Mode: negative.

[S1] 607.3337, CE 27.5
59.0138 = 88% [C2H3O2-];
71.0138 = 26% [C3H3O2-];
72.9933 = 6% [C2HO3-];
73.0294 = 6% [C3H5O2-];
81.0345 = 6% [C5H5O-];
85.0296 = 12% [C4H5O2-];
88.9882 = 6% [C2HO4-];
89.0245 = 9% [C3H5O3-];
95.0504 = 5% [C6H7O-];
96.9600 = 8%;
101.0245 = 13% [C4H5O3-];
109.0296 = 7% [C6H5O2-];
113.0246 = 19% [C5H5O3-];
123.0453 = 9% [C7H7O2-];
133.0296 = 31% [C8H5O2-];
135.0455 = 14% [C8H7O2-];
141.0193 = 15% [C6H5O4-];
151.0401 = 33% [C8H7O3-];
159.0301 = 9% [C6H7O5-];
161.0245 = 100% [C9H5O3-];
161.0447 = 5%;
163.0401 = 6% [C9H7O3-];
177.0918 = 12% [C11H13O2-];
179.0346 = 7% [C9H7O4-];
195.1023 = 10% [C11H15O3-];
225.1129 = 7% [C12H17O4-];
239.0922 = 33% [C12H15O5-];
267.0671 = 6% [C16H11O4-];
313.0729 = 12% [C17H13O6-];
359.2790 = 5%;
361.2967 = 12% [C20H41O5-];
445.1365 = 8%;
503.3226 = 62% [C26H47O9-];
504.3257 = 11%;
521.3334 = 19% [C26H49O10-];
563.3424 = 5%
Identity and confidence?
Likely formula C29H52O13 ([M-H]-, ion C29H51O13-). Estimated probability 0.91.

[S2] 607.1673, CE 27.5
59.0138 = 16% [C2H3O2-];
71.0137 = 5% [C3H3O2-];
72.9931 = 56% [C2HO3-];
73.0294 = 6% [C3H5O2-];
89.0245 = 3%;
101.0246 = 4%;
123.0454 = 20% [C7H7O2-];
133.0296 = 4%;
134.0377 = 8%;
135.0453 = 100% [C8H7O2-];
136.0485 = 3%;
137.0245 = 3%;
151.0403 = 7% [C8H7O3-];
160.0168 = 7%;
161.0246 = 10% [C9H5O3-];
166.0273 = 4%;
175.0402 = 12% [C10H7O3-];
177.0192 = 3%;
179.0351 = 45% [C9H7O4-];
181.0506 = 3%;
193.0507 = 4%;
197.0456 = 63% [C9H9O5-];
198.0496 = 3%;
337.0918 = 10%;
341.0885 = 5% [C15H17O9-];
401.1609 = 3%;
403.1400 = 9% [C21H23O8-];
427.1244 = 4% [C19H23O11-];
427.1794 = 3%;
431.1178 = 3%;
445.1351 = 98% [C19H25O12-];
446.1378 = 10%;
473.1455 = 4% [C24H25O10-];
517.1340 = 6%;
535.1476 = 3%;
607.1690 = 5% [C28H31O15- precursor]
Identity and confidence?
Likely formula C28H32O15 ([M-H]-, ion C28H31O15-). Estimated probability 0.99.

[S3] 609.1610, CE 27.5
59.0138 = 53% [C2H3O2-];
71.0138 = 7% [C3H3O2-];
93.0345 = 20% [C6H5O-];
101.0246 = 7% [C4H5O3-];
106.0662 = 5%;
119.0503 = 100% [C8H7O-];
134.0612 = 20%;
135.0455 = 12% [C8H7O2-];
135.0646 = 6%;
137.0244 = 27% [C7H5O3-];
145.0297 = 11% [C9H5O2-];
163.0401 = 63% [C9H7O3-];
165.0559 = 7% [C9H9O3-];
179.0352 = 5% [C9H7O4-];
181.0506 = 17% [C9H9O4-];
279.0712 = 6%;
281.0660 = 21%;
281.0933 = 15%;
282.0971 = 17%;
293.0930 = 17%;
294.0970 = 21%;
353.1000 = 8%;
445.1137 = 91% [C22H21O10-];
446.1172 = 9%;
461.1927 = 5%;
463.1243 = 28% [C22H23O11-];
489.1859 = 21%;
505.1805 = 5%;
505.3373 = 10%;
521.2112 = 9%;
533.1762 = 7%;
545.1754 = 26%;
564.2003 = 5%;
565.2016 = 91%;
566.2035 = 12%;
609.1620 = 8% [C31H29O13- precursor]
Identity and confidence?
Likely formula C31H30O13 ([M-H]-, ion C31H29O13-). Estimated probability 0.97.

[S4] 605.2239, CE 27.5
59.0138 = 19% [C2H3O2-];
61.9884 = 3%;
71.0138 = 7% [C3H3O2-];
73.0295 = 2% [C3H5O2-];
96.9602 = 3%;
101.0245 = 6% [C4H5O3-];
113.0242 = 2% [C5H5O3-];
117.0346 = 33% [C8H5O-];
119.0503 = 25% [C8H7O-];
133.0293 = 2% [C8H5O2-];
134.0373 = 2%;
135.0450 = 9%;
137.0236 = 2%;
143.0502 = 3%;
145.0295 = 100% [C9H5O2-];
146.0332 = 4%;
148.0533 = 6%;
161.0246 = 9% [C9H5O3-];
161.0454 = 2% [C6H9O5-];
163.0401 = 33% [C9H7O3-];
178.0511 = 4%;
179.0350 = 6%;
187.0403 = 3% [C11H7O3-];
311.0550 = 2%;
312.1255 = 7%;
313.1275 = 7%;
357.2659 = 2%;
561.2338 = 15%;
561.3205 = 2%;
562.2361 = 3%
What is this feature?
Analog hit: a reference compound | CC(=O)OCC1(O)CCC2C(COC3OC(CO)C(O)C(O)C3OC(=O)C=Cc3ccc(O)cc3)=COC(OC(=O)CC(C)C)C21 | [M-H]- | delta -44.0262 | -C2H4O. 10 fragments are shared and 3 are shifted. Formula C30H38O13, [M-H]-. Treat the relationship as a lead only. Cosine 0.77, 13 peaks.

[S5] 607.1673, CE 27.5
59.0138 = 16% [C2H3O2-];
71.0137 = 5% [C3H3O2-];
72.9931 = 56% [C2HO3-];
73.0294 = 6% [C3H5O2-];
89.0245 = 3%;
101.0246 = 4%;
123.0454 = 20% [C7H7O2-];
133.0296 = 4%;
134.0377 = 8%;
135.0453 = 100% [C8H7O2-];
136.0485 = 3%;
137.0245 = 3%;
151.0403 = 7% [C8H7O3-];
160.0168 = 7%;
161.0246 = 10% [C9H5O3-];
166.0273 = 4%;
175.0402 = 12% [C10H7O3-];
177.0192 = 3%;
179.0351 = 45% [C9H7O4-];
181.0506 = 3%;
193.0507 = 4%;
197.0456 = 63% [C9H9O5-];
198.0496 = 3%;
337.0918 = 10%;
341.0885 = 5% [C15H17O9-];
401.1609 = 3%;
403.1400 = 9% [C21H23O8-];
427.1244 = 4% [C19H23O11-];
427.1794 = 3%;
431.1178 = 3%;
445.1351 = 98% [C19H25O12-];
446.1378 = 10%;
473.1455 = 4% [C24H25O10-];
517.1340 = 6%;
535.1476 = 3%;
607.1690 = 5% [C28H31O15- precursor]
Annotation?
Likely formula C28H32O15 ([M-H]-, ion C28H31O15-). Estimated probability 0.99.

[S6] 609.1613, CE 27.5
59.0138 = 17% [C2H3O2-];
71.0139 = 7% [C3H3O2-];
72.9932 = 4% [C2HO3-];
73.0294 = 2%;
85.0296 = 4% [C4H5O2-];
93.0346 = 22% [C6H5O-];
101.0246 = 5% [C4H5O3-];
113.0244 = 5% [C5H5O3-];
117.0346 = 2%;
119.0503 = 100% [C8H7O-];
120.0537 = 4%;
134.0613 = 4%;
135.0452 = 7% [C8H7O2-];
137.0245 = 31% [C7H5O3-];
145.0295 = 12% [C9H5O2-];
163.0401 = 70% [C9H7O3-];
164.0436 = 2%;
165.0556 = 2%;
181.0506 = 23% [C9H9O4-];
197.0457 = 2%;
239.0927 = 2%;
281.0666 = 25% [C13H13O7-];
293.0914 = 4%;
294.0963 = 4%;
327.0883 = 3%;
353.1021 = 4%;
445.1138 = 87% [C22H21O10-];
446.1178 = 10%;
463.1244 = 45% [C22H23O11-];
464.1265 = 5%;
505.3389 = 8%;
534.1890 = 4%;
544.1740 = 2%;
545.1746 = 18%;
565.2011 = 3%;
609.1588 = 12% [C31H29O13- precursor]
Identity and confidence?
Likely formula C31H30O13 ([M-H]-, ion C31H29O13-). Estimated probability 0.98.

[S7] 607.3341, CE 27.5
57.0344 = 4%;
59.0138 = 100% [C2H3O2-];
71.0138 = 14% [C3H3O2-];
73.0294 = 4% [C3H5O2-];
85.0296 = 14% [C4H5O2-];
89.0246 = 5% [C3H5O3-];
95.0502 = 7% [C6H7O-];
101.0244 = 6% [C4H5O3-];
106.0662 = 4%;
109.0659 = 5% [C7H9O-];
113.0247 = 12% [C5H5O3-];
134.0613 = 21%;
141.0194 = 27% [C6H5O4-];
152.0715 = 4%;
159.0300 = 18% [C6H7O5-];
177.0920 = 17% [C11H13O2-];
195.1024 = 14% [C11H15O3-];
225.1132 = 18% [C12H17O4-];
239.0925 = 60% [C12H15O5-];
265.0973 = 4%;
266.0693 = 4%;
278.0701 = 5%;
281.0933 = 18%;
293.0936 = 22%;
313.1193 = 4%;
359.2805 = 4% [C20H39O5-];
381.1193 = 6%;
460.1884 = 7%;
488.1836 = 13%;
503.3226 = 41% [C26H47O9-];
504.3241 = 5%;
520.2061 = 7%;
521.3338 = 13% [C26H49O10-];
532.1744 = 8%;
544.1716 = 20%;
564.1987 = 63%
What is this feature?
Ion formula C29H51O13-; adduct and structure open. Estimated probability 0.95.

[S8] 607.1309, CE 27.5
71.0138 = 5% [C3H3O2-];
85.0295 = 2%;
113.0246 = 2%;
117.0347 = 4% [C8H5O-];
269.0455 = 100% [C15H9O5-];
270.0489 = 7%;
337.0776 = 5% [C12H17O11-];
607.1289 = 3% [C27H27O16- precursor]
Best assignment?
Likely formula C27H28O16 ([M-H]-, ion C27H27O16-). Likely class: Flavonoids. Estimated probability 0.99.

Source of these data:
Organism listed for the study: Perilla frutescens
Acquired on: Q Exactive
Project: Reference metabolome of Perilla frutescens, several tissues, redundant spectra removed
